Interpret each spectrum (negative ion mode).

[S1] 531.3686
(59.0138 88) [C2H3O2-]
(207.1754 14) [C14H23O-]
(436.2971 7)
(437.3033 3)
(438.3141 2)
(453.3369 9) [C30H45O3- loss of C2H6O3]
(471.3475 100) [C30H47O4- loss of C2H4O2]
(472.3512 9)
Result: The ion is C32H51O6-. Estimated probability 0.98. Collision energy 27.5.

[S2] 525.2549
(59.0138 100) [C2H3O2-]
(61.9883 7)
(71.0138 39) [C3H3O2-]
(72.9929 3)
(73.0295 5) [C3H5O2-]
(85.0294 8) [C4H5O2-]
(89.0244 63) [C3H5O3-]
(96.9601 13)
(99.0087 4)
(101.0244 30) [C4H5O3-]
(113.0245 15) [C5H5O3-]
(119.0351 13) [C4H7O4-]
(131.0351 37) [C5H7O4-]
(143.0347 5) [C6H7O4-]
(149.0455 42) [C5H9O5-]
(155.1077 3)
(161.0451 5) [C6H9O5-]
(179.0561 21) [C6H11O6-]
(191.0560 23) [C7H11O6-]
(251.0764 4)
(333.1913 14) [C16H29O7-]
(465.2329 22)
Result: The ion is C23H41O13-. Likely class: Fatty Acyls. Estimated probability 1.00. Collision energy 27.5.

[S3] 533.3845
(59.0138 100) [C2H3O2-]
(61.9883 5)
(69.0211 2)
(96.9604 3)
(205.1610 2)
(207.1755 23) [C14H23O-]
(219.1757 7) [C15H23O-]
(235.1679 3)
(237.1856 24) [C15H25O2-]
(255.2341 3)
(345.2185 2)
(455.3523 6) [C30H47O3- loss of C2H6O3]
(473.3637 85) [C30H49O4- loss of C2H4O2]
(474.3676 8)
Result: The ion is C32H53O6-. Estimated probability 0.99. Collision energy 27.5.

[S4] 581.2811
(59.0138 84) [C2H3O2-]
(61.9883 57)
(71.0138 44) [C3H3O2-]
(73.0293 9) [C3H5O2-]
(75.0087 7) [C2H3O3-]
(79.9573 6)
(85.0294 18) [C4H5O2-]
(89.0244 34) [C3H5O3-]
(96.9602 8)
(99.0088 6) [C4H3O3-]
(101.0244 36) [C4H5O3-]
(113.0244 16) [C5H5O3-]
(119.0348 10) [C4H7O4-]
(131.0350 27) [C5H7O4-]
(149.0455 5) [C5H9O5-]
(161.0456 9) [C6H9O5-]
(243.9678 8)
(389.2176 52) [C19H33O8-]
(401.1611 6)
(433.2086 5) [C20H33O10-]
(521.2598 100) [C24H41O12- loss of C2H4O2]
(522.2635 7)
Result: The ion is C26H45O14-. Estimated probability 0.99. Collision energy 27.5.

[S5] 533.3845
(59.0138 100) [C2H3O2-]
(191.1447 2)
(205.1596 3)
(207.1752 23) [C14H23O-]
(219.1748 5)
(235.1710 4) [C15H23O2-]
(237.1858 26) [C15H25O2-]
(455.3527 7) [C30H47O3- loss of C2H6O3]
(473.3635 52) [C30H49O4- loss of C2H4O2]
(474.3667 3)
Result: The ion is C32H53O6-. Estimated probability 0.99. Collision energy 27.5.

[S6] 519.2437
(59.0138 38) [C2H3O2-]
(71.0138 45) [C3H3O2-]
(73.0294 15) [C3H5O2-]
(83.0138 4) [C4H3O2-]
(85.0294 11) [C4H5O2-]
(89.0244 43) [C3H5O3-]
(96.9601 5)
(97.0295 3) [C5H5O2-]
(99.0087 19) [C4H3O3-]
(101.0244 32) [C4H5O3-]
(113.0244 11) [C5H5O3-]
(119.0349 3) [C4H7O4-]
(125.0244 7) [C6H5O3-]
(131.0350 8) [C5H7O4-]
(149.0454 25) [C5H9O5-]
(161.0455 6) [C6H9O5-]
(191.0559 7) [C7H11O6-]
(225.1493 11) [C13H21O3-]
(233.0661 5)
(293.0877 5) [C11H17O9-]
(387.2019 18) [C19H31O8-]
(519.2440 100) [C24H39O12- (precursor)]
Result: Ion C24H39O12-, likely [M-H]- of C24H40O12; structure open. Estimated probability 0.99. Collision energy 27.5.

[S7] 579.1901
(59.0138 20) [C2H3O2-]
(71.0138 9) [C3H3O2-]
(79.9575 5)
(89.0243 4) [C3H5O3-]
(95.9523 5)
(96.9600 53) [HO4S-]
(101.0244 5) [C4H5O3-]
(113.0245 5) [C5H5O3-]
(122.0375 4)
(123.0452 5) [C7H7O2-]
(137.0243 6) [C7H5O3-]
(149.0245 5) [C8H5O3-]
(151.0399 4) [C8H7O3-]
(165.0192 16) [C8H5O4-]
(247.0606 4)
(329.1756 6) [C20H25O4-]
(347.1860 22)
(417.1566 4) [C22H25O8-]
(481.2219 5)
(499.2338 6) [C28H35O8- loss of SO3]
(519.3163 17)
(579.1896 100) [C28H35O11S- (precursor)]
Result: Ion C28H35O11S-, likely [M-H]- of C28H36O11S; structure open. Estimated probability 0.94. Collision energy 27.5.

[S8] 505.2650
(55.0187 3) [C3H3O-]
(57.0344 2) [C3H5O-]
(59.0138 22) [C2H3O2-]
(71.0138 38) [C3H3O2-]
(73.0294 17) [C3H5O2-]
(83.0138 7) [C4H3O2-]
(85.0294 18) [C4H5O2-]
(87.0087 2) [C3H3O3-]
(89.0244 11) [C3H5O3-]
(95.0138 3) [C5H3O2-]
(97.0294 2) [C5H5O2-]
(99.0087 8) [C4H3O3-]
(101.0244 33) [C4H5O3-]
(113.0244 15) [C5H5O3-]
(125.0244 3) [C6H5O3-]
(131.0350 2) [C5H7O4-]
(143.0350 2) [C6H7O4-]
(159.0298 3) [C6H7O5-]
(161.0454 12) [C6H9O5-]
(373.2227 31) [C19H33O7-]
(374.2260 2)
(505.2651 100) [C24H41O11- (precursor)]
Result: Ion C24H41O11-, likely [M-H]- of C24H42O11; structure open. Estimated probability 0.98. Collision energy 27.5.

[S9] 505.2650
(59.0138 37) [C2H3O2-]
(71.0138 35) [C3H3O2-]
(72.9930 2) [C2HO3-]
(73.0294 11) [C3H5O2-]
(83.0138 4) [C4H3O2-]
(85.0294 11) [C4H5O2-]
(87.0087 2) [C3H3O3-]
(89.0244 30) [C3H5O3-]
(95.0139 2) [C5H3O2-]
(99.0087 10) [C4H3O3-]
(101.0244 26) [C4H5O3-]
(113.0244 12) [C5H5O3-]
(119.0350 6) [C4H7O4-]
(125.0243 3) [C6H5O3-]
(131.0349 4) [C5H7O4-]
(143.0349 2) [C6H7O4-]
(149.0454 7) [C5H9O5-]
(161.0454 8) [C6H9O5-]
(191.0558 3) [C7H11O6-]
(233.0664 2) [C9H13O7-]
(373.2226 22) [C19H33O7-]
(505.2650 100) [C24H41O11- (precursor)]
Result: Ion C24H41O11-, likely [M-H]- of C24H42O11; structure open. Estimated probability 0.98. Collision energy 27.5.

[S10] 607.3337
(57.0344 4)
(59.0138 69) [C2H3O2-]
(61.9882 8)
(71.0138 16) [C3H3O2-]
(73.0293 5) [C3H5O2-]
(78.9590 7)
(83.0137 5) [C4H3O2-]
(85.0295 11) [C4H5O2-]
(87.0086 3)
(89.0244 4)
(95.0139 3)
(96.9600 4)
(101.0244 10) [C4H5O3-]
(113.0245 9) [C5H5O3-]
(137.0972 3)
(155.1075 4) [C9H15O2-]
(201.1492 6) [C11H21O3-]
(359.2801 12) [C20H39O5-]
(503.3221 100) [C26H47O9-]
(504.3256 10)
(521.3325 26) [C26H49O10- loss of C3H2O3]
(563.3450 7) [C28H51O11- loss of CO2]
Result: Ion C29H51O13-, likely [M-H]- of C29H52O13; structure open. Estimated probability 0.92. Collision energy 27.5.

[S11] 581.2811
(59.0138 47) [C2H3O2-]
(61.9883 10)
(71.0138 52) [C3H3O2-]
(73.0295 16) [C3H5O2-]
(83.0138 5) [C4H3O2-]
(85.0295 19) [C4H5O2-]
(89.0244 27) [C3H5O3-]
(96.9601 7)
(99.0087 9) [C4H3O3-]
(101.0244 34) [C4H5O3-]
(113.0245 21) [C5H5O3-]
(119.0347 5) [C4H7O4-]
(125.0243 4) [C6H5O3-]
(131.0350 9) [C5H7O4-]
(149.0454 14) [C5H9O5-]
(161.0452 15) [C6H9O5-]
(191.0562 8) [C7H11O6-]
(389.2177 100) [C19H33O8-]
(390.2209 7)
(419.1092 50)
(521.2601 70) [C24H41O12- loss of C2H4O2]
(522.2632 7)
Result: Ion C26H45O14-, likely [M+CH3COO]- of C24H42O12; structure open. Estimated probability 0.94. Collision energy 27.5.

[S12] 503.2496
(59.0138 58) [C2H3O2-]
(71.0138 56) [C3H3O2-]
(73.0294 14) [C3H5O2-]
(83.0138 6) [C4H3O2-]
(85.0295 13) [C4H5O2-]
(89.0244 53) [C3H5O3-]
(96.9599 4)
(99.0087 14) [C4H3O3-]
(101.0244 38) [C4H5O3-]
(113.0244 20) [C5H5O3-]
(119.0350 14) [C4H7O4-]
(125.0245 5) [C6H5O3-]
(131.0349 7) [C5H7O4-]
(135.0298 5)
(149.0457 16) [C5H9O5-]
(161.0455 12) [C6H9O5-]
(179.0562 8)
(179.1075 9)
(191.0559 4) [C7H11O6-]
(209.0816 9)
(371.2070 26) [C19H31O7-]
(503.2515 100) [C24H39O11- (precursor)]
Result: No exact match. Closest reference: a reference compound, CC1(C)C2CC=C(COC3OC(COC4OCC(O)(CO)C4O)C(O)C(O)C3O)C1C2 ([M-H]- 445.2079), shifted by +58.0419 (+C3H6O). So [M-H]- of C24H40O11. Treat the relationship as a lead only. Collision energy 27.5.

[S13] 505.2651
(59.0138 36) [C2H3O2-]
(71.0138 36) [C3H3O2-]
(73.0294 10) [C3H5O2-]
(83.0138 3) [C4H3O2-]
(85.0295 10) [C4H5O2-]
(87.0087 2) [C3H3O3-]
(89.0244 30) [C3H5O3-]
(95.0137 2) [C5H3O2-]
(97.0294 2) [C5H5O2-]
(99.0088 9) [C4H3O3-]
(101.0244 24) [C4H5O3-]
(113.0245 12) [C5H5O3-]
(119.0350 6) [C4H7O4-]
(125.0244 2) [C6H5O3-]
(131.0350 4) [C5H7O4-]
(143.0350 2) [C6H7O4-]
(149.0455 7) [C5H9O5-]
(161.0454 10) [C6H9O5-]
(191.0561 2) [C7H11O6-]
(233.0659 2)
(373.2227 20) [C19H33O7-]
(505.2652 100) [C24H41O11- (precursor)]
Result: The ion is C24H41O11-. Estimated probability 1.00. Collision energy 27.5.

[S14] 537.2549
(59.0138 38) [C2H3O2-]
(71.0138 38) [C3H3O2-]
(73.0295 16) [C3H5O2-]
(79.9575 4)
(83.0138 10) [C4H3O2-]
(85.0295 19) [C4H5O2-]
(89.0243 9) [C3H5O3-]
(99.0085 6) [C4H3O3-]
(101.0244 33) [C4H5O3-]
(113.0246 17) [C5H5O3-]
(125.0244 20) [C6H5O3-]
(159.0292 4)
(161.0455 15) [C6H9O5-]
(168.0066 5)
(169.0141 20) [C7H5O5-]
(211.0246 24) [C9H7O6-]
(271.0457 44) [C11H11O8-]
(331.0669 16)
(331.1762 21) [C16H27O7-]
(345.1341 7)
(477.2338 100) [C22H37O11- loss of C2H4O2]
(478.2369 7)
Result: The ion is C24H41O13-. Estimated probability 1.00. Collision energy 27.5.

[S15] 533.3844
(59.0138 100) [C2H3O2-]
(473.3631 8) [C30H49O4- loss of C2H4O2]
Result: The ion is C32H53O6-. Estimated probability 0.99. Collision energy 27.5.

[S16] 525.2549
(59.0138 100) [C2H3O2-]
(61.9883 7)
(71.0138 39) [C3H3O2-]
(72.9929 3)
(73.0295 5) [C3H5O2-]
(85.0294 8) [C4H5O2-]
(89.0244 63) [C3H5O3-]
(96.9601 13)
(99.0087 4)
(101.0244 30) [C4H5O3-]
(113.0245 15) [C5H5O3-]
(119.0351 13) [C4H7O4-]
(131.0351 37) [C5H7O4-]
(143.0347 5) [C6H7O4-]
(149.0455 42) [C5H9O5-]
(155.1077 3)
(161.0451 5) [C6H9O5-]
(179.0561 21) [C6H11O6-]
(191.0560 23) [C7H11O6-]
(251.0764 4)
(333.1913 14) [C16H29O7-]
(465.2329 22)
Result: The ion is C23H41O13-. Likely class: Fatty Acyls. Estimated probability 1.00. Collision energy 27.5.

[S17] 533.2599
(55.0188 5) [C3H3O-]
(57.0344 5) [C3H5O-]
(59.0138 47) [C2H3O2-]
(71.0138 69) [C3H3O2-]
(73.0294 18) [C3H5O2-]
(83.0138 12) [C4H3O2-]
(85.0294 32) [C4H5O2-]
(87.0086 6) [C3H3O3-]
(89.0244 23) [C3H5O3-]
(95.0139 5) [C5H3O2-]
(96.9600 10)
(99.0088 9) [C4H3O3-]
(101.0244 60) [C4H5O3-]
(113.0244 34) [C5H5O3-]
(119.0348 8) [C4H7O4-]
(125.0245 4) [C6H5O3-]
(143.0353 5) [C6H7O4-]
(159.0298 5) [C6H7O5-]
(161.0454 28) [C6H9O5-]
(209.1548 5) [C13H21O2-]
(371.2069 68) [C19H31O7-]
(533.2597 100) [C25H41O12- (precursor)]
Result: The ion is C25H41O12-. Estimated probability 1.00. Collision energy 27.5.

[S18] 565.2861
(59.0138 25) [C2H3O2-]
(71.0138 23) [C3H3O2-]
(73.0294 8) [C3H5O2-]
(85.0294 7) [C4H5O2-]
(89.0244 26) [C3H5O3-]
(99.0088 6) [C4H3O3-]
(101.0244 18) [C4H5O3-]
(113.0246 11) [C5H5O3-]
(119.0349 6) [C4H7O4-]
(131.0346 2)
(149.0453 3)
(161.0455 5) [C6H9O5-]
(373.2233 7) [C19H33O7-]
(505.2652 100) [C24H41O11- loss of C2H4O2]
(506.2685 7)
Result: The ion is C26H45O13-. Estimated probability 0.98. Collision energy 27.5.

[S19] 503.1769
(59.0137 32) [C2H3O2-]
(71.0138 30) [C3H3O2-]
(73.0295 5) [C3H5O2-]
(81.0345 4)
(83.0137 4) [C4H3O2-]
(85.0295 8) [C4H5O2-]
(87.0087 3)
(89.0244 28) [C3H5O3-]
(101.0244 21) [C4H5O3-]
(113.0244 9) [C5H5O3-]
(119.0349 5) [C4H7O4-]
(125.0244 7) [C6H5O3-]
(125.0608 4)
(131.0349 12) [C5H7O4-]
(149.0454 12) [C5H9O5-]
(165.0919 20) [C10H13O2-]
(179.1076 8) [C11H15O2-]
(191.0558 4)
(209.0817 100) [C11H13O4-]
(210.0850 3)
(371.2071 8) [C19H31O7-]
(503.1782 9) [C22H31O13- (precursor)]
Result: The ion is C22H31O13-. Estimated probability 1.00. Collision energy 27.5.

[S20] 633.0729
(107.0138 4)
(123.0089 4)
(125.0243 15) [C6H5O3-]
(159.0454 3)
(169.0141 10) [C7H5O5-]
(175.0396 5) [C10H7O3-]
(185.0240 3)
(201.0190 5)
(203.0347 12) [C11H7O4-]
(229.0139 10)
(231.0296 13) [C12H7O5-]
(249.0401 29) [C12H9O6-]
(257.0087 10)
(258.0161 4)
(275.0194 50) [C13H7O7-]
(276.0229 3)
(283.9963 3)
(299.9917 3)
(300.9986 100)
(302.0018 6)
(481.0632 7) [C20H17O14-]
(633.0724 88) [C27H21O18- (precursor)]
Result: Ion C27H21O18-, likely [M-H]- of C27H22O18; structure open. Likely class: Tannins. Estimated probability 0.99. Collision energy 27.5.

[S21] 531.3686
(59.0137 28) [C2H3O2-]
(61.9883 2)
(207.1753 1) [C14H23O-]
(219.1749 1)
(259.1685 1)
(319.1922 2) [C19H27O4-]
(335.2212 2)
(393.3226 1)
(411.3266 3) [C28H43O2-]
(426.6867 1)
(427.3570 1)
(437.3028 1)
(453.3381 2) [C30H45O3- loss of C2H6O3]
(471.3471 14)
(472.3516 1)
(487.3781 1)
(531.3687 100) [C32H51O6- (precursor)]
Result: The ion is C32H51O6-. Estimated probability 0.98. Collision energy 27.5.

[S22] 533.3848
(59.0138 100) [C2H3O2-]
(61.9882 4)
(455.3527 7) [C30H47O3- loss of C2H6O3]
(473.3637 2)
Result: The ion is C32H53O6-. Estimated probability 0.99. Collision energy 27.5.

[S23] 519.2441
(59.0138 68) [C2H3O2-]
(71.0138 52) [C3H3O2-]
(72.9930 3)
(73.0294 17) [C3H5O2-]
(79.9574 9)
(85.0295 7) [C4H5O2-]
(89.0244 100) [C3H5O3-]
(99.0088 30) [C4H3O3-]
(101.0244 40) [C4H5O3-]
(113.0245 10) [C5H5O3-]
(119.0349 4) [C4H7O4-]
(125.0244 5) [C6H5O3-]
(131.0350 21) [C5H7O4-]
(149.0455 78) [C5H9O5-]
(161.0458 3)
(191.0560 16) [C7H11O6-]
(203.9897 5)
(221.0661 4)
(243.9682 10)
(251.0773 6) [C9H15O8-]
(312.9988 3)
(519.2482 12) [C24H39O12- (precursor)]
Result: Ion C24H39O12-, likely [M-H]- of C24H40O12; structure open. Estimated probability 0.97. Collision energy 27.5.

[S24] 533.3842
(59.0138 100) [C2H3O2-]
(61.9882 4)
(207.1750 8) [C14H23O-]
(473.3631 11) [C30H49O4- loss of C2H4O2]
Result: The ion is C32H53O6-. Estimated probability 0.99. Collision energy 27.5.

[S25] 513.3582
(56.0654 1)
(59.0137 8) [C2H3O2-]
(60.9929 3) [CHO3-]
(78.9195 1)
(99.0081 1) [C4H3O3-]
(110.1033 1)
(132.0604 1)
(143.9807 1)
(265.0859 1)
(277.2167 1)
(467.3510 1)
(513.3579 100) [C32H49O5- (precursor)]
Result: The ion is C32H49O5-. Estimated probability 0.91. Collision energy 27.5.

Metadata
Organism listed for the study: Camellia sinensis
Acquired on: Q Exactive
Data set: Reference metabolome of Camellia sinensis, several tissues, redundant spectra removed
